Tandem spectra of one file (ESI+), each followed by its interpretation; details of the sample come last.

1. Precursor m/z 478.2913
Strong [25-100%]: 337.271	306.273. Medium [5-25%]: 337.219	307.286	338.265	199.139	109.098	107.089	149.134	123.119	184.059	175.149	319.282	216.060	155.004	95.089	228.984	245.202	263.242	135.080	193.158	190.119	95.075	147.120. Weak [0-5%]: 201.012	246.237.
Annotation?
Level 3: LPE 18:2 | C23H44NO7P | [M+H]+. Double-bond position and branching are not determined. RT 5.8 min.
Fragment ions: 135.080: C9H11O+; 184.059: C8H10NO4+; 193.158: C13H21O+; 319.282: C18H39O4+; 337.271: C21H37O3+; 338.265: C20H36NO3+

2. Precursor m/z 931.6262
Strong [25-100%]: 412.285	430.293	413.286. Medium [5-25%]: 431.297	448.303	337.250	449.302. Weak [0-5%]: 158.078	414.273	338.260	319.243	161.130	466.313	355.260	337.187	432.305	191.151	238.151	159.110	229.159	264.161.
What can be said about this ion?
Ion formula C52H87N2O12+; adduct and structure open. Likely class: Steroids and steroid derivatives. RT 4.1 min.
Ranked candidates for C26H43NO6 [2M+H]+: glycocholic acid, CC(CCC(=O)NCC(=O)O)C1CCC2C3C(O)CC4CC(O)CCC4(C)C3CC(O)C12C: 30%; something else: 70%
Fragment ions: 430.293: C26H40NO4+; 448.303: C26H42NO5+

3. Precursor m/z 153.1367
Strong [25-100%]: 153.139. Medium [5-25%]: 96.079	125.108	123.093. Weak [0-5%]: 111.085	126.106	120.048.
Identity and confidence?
Ion formula C9H17N2+; adduct and structure open. RT 8.2 min.
Fragment ions: 96.079: C6H10N+ (loss of C3H7N); 125.108: C7H13N2+ (loss of C2H4); 153.139: C9H17N2+ (precursor)

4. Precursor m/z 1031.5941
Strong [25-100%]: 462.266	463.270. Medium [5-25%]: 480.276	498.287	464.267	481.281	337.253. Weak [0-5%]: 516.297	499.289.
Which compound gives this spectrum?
Ion formula C52H91N2O14S2+; adduct and structure open. Likely class: Steroids and steroid derivatives. RT 3.7 min.
Ranked candidates for C26H45NO7S [2M+H]+: Taurocholic acid, CC(CCC(=O)NCCS(=O)(=O)O)C1CCC2C3C(O)CC4CC(O)CCC4(C)C3CC(O)C12C: 30%; CC1CC(O)CC2CC(O)C3C(CC(O)C4(C)C(C(C)CCC(=O)NCCS(=O)(=O)O)CCC34)C12: 3%; something else: 67%

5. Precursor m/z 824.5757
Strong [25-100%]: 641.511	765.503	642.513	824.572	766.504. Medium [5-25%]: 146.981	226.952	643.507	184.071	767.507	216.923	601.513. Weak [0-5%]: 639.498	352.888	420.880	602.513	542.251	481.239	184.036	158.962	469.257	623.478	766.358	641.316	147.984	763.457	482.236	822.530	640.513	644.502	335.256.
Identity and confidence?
[M+H]+ of PC 38:5;O, C46H82NO9P. RT 12.2 min.
Fragment ions: 184.071: C5H15NO4P+; 765.503: C43H74O9P+ (loss of C3H9N); 824.572: C46H83NO9P+ (precursor)

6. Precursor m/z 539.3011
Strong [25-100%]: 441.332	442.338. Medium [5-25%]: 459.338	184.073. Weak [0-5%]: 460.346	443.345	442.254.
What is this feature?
Likely formula C27H48O7S ([M+Na]+, ion C27H48NaO7S+). Likely class: Steroids and steroid derivatives. RT 5.5 min.
Fragment ions: 441.332: C27H46NaO3+ (loss of H2O4S); 459.338: C27H48NaO4+ (loss of SO3)

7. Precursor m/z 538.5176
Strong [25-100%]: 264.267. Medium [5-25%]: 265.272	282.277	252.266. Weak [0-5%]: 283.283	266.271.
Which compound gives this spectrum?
Fragments are those of a ceramide. Mass fits Cer 18:1;O2/16:0, C34H67NO3, as [M+H]+. RT 9.5 min.
Fragment ions: 252.266: C17H34N+; 264.267: C18H34N+; 282.277: C18H36NO+

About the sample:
Source given for the study: animalia
Instrument: maXis
Preparation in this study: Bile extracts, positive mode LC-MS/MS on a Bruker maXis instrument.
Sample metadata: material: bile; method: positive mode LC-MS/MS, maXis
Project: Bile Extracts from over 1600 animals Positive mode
